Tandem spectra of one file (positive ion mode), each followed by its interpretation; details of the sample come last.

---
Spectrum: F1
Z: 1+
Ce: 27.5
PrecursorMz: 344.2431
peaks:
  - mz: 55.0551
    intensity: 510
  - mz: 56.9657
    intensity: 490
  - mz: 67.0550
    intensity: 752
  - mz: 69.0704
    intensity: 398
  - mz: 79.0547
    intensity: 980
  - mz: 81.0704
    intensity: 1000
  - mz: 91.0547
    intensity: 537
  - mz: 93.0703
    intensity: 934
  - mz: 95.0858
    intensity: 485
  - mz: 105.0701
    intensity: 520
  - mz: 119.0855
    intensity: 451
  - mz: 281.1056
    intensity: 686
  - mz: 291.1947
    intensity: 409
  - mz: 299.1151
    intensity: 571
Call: Likely formula C18H30O5 ([M+NH4]+, ion C18H34NO5+). Confidence 0.93.

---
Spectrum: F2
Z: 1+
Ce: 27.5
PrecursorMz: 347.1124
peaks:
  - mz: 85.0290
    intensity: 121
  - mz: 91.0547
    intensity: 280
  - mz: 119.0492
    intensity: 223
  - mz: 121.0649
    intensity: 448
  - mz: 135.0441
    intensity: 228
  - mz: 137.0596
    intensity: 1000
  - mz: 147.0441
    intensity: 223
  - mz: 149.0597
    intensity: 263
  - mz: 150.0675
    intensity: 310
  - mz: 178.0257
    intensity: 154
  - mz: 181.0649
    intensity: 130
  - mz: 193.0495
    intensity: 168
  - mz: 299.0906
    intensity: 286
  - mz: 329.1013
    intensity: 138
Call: Level 3: related to the [M+H-H2O]+ ion of methyl 4-[1,3-dihydroxy-1-(4-hydroxy-3-methoxyphenyl)propan-2-yl]oxy-3-methoxybenzoate, COC(=O)c1ccc(OC(CO)C(O)c2ccc(O)c(OC)c2)c(OC)c1, with -CH2 (-14.0157 Da). 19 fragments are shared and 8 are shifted. That gives C18H19O7+. The scaffold is a hypothesis.

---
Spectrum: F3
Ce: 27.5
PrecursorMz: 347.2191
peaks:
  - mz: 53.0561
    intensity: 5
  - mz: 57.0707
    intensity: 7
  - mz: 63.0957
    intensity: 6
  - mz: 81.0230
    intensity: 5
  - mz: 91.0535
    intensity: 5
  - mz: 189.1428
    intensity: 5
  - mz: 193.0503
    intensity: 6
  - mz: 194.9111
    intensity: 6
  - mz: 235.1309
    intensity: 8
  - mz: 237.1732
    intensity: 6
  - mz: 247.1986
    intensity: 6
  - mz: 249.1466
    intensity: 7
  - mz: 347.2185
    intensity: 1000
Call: Unknown.

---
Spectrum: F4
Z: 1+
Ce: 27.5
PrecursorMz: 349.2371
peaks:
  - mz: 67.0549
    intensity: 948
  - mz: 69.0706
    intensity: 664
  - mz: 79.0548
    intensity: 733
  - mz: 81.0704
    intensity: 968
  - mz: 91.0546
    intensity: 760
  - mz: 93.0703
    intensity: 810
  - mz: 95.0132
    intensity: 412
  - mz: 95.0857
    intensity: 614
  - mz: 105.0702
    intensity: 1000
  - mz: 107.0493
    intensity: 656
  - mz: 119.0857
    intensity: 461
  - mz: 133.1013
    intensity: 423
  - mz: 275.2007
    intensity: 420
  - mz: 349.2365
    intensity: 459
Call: The ion is C21H33O4+. Confidence 1.00.
Possible structures for C21H34O5 [M+H-H2O]+ (probability): CCC=CCC1C(=O)C=CC1CCCCCCCC(=O)OCC(O)CO 38% | something else 62%

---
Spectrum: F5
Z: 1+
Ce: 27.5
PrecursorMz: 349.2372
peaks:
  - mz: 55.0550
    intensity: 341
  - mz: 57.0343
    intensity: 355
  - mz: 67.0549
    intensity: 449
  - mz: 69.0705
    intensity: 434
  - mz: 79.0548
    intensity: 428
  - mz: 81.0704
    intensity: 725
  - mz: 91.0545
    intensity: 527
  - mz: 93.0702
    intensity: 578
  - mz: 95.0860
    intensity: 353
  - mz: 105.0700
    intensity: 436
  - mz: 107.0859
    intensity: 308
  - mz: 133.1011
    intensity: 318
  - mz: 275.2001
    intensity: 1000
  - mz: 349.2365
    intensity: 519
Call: The ion is C21H33O4+. Confidence 1.00.
Possible structures for C21H34O5 [M+H-H2O]+ (probability): CCC=CCC1C(=O)C=CC1CCCCCCCC(=O)OCC(O)CO 38% | something else 62%

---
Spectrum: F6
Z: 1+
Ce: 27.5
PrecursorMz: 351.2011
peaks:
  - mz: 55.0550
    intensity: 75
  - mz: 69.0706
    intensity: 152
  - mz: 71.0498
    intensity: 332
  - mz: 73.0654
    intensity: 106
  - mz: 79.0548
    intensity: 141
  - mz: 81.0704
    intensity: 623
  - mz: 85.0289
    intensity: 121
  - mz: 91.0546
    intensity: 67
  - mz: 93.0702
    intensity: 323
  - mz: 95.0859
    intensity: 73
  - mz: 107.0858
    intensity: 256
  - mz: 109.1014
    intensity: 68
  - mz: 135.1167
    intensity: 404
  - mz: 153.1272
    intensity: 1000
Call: Likely formula C16H30O8 ([M+H]+, ion C16H31O8+). Confidence 0.98.

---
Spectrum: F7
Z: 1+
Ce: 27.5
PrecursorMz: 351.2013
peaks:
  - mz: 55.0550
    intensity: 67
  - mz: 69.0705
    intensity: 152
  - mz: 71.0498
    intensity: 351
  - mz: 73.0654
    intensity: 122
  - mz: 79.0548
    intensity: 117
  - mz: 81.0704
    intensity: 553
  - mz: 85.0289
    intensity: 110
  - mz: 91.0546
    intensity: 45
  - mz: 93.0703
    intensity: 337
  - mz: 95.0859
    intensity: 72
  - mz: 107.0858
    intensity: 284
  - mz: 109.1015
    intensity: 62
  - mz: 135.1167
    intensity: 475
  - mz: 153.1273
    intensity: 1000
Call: Likely formula C16H30O8 ([M+H]+, ion C16H31O8+). Confidence 0.98.

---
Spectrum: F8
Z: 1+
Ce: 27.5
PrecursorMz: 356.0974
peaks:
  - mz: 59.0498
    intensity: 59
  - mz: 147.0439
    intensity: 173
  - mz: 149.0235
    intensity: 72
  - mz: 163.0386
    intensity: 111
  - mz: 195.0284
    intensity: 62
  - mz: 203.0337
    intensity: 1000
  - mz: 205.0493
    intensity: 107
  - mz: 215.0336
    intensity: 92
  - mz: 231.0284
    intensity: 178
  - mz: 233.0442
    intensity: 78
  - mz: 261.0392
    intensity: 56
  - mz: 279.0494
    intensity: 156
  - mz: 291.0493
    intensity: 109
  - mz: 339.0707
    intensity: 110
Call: The ion is C15H18NO9+. Confidence 0.98.

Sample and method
Organism listed for the study: Alsophila spinulosa
Instrument: Q Exactive
Data set: Reference metabolome of Alsophila spinulosa, several tissues, redundant spectra removed
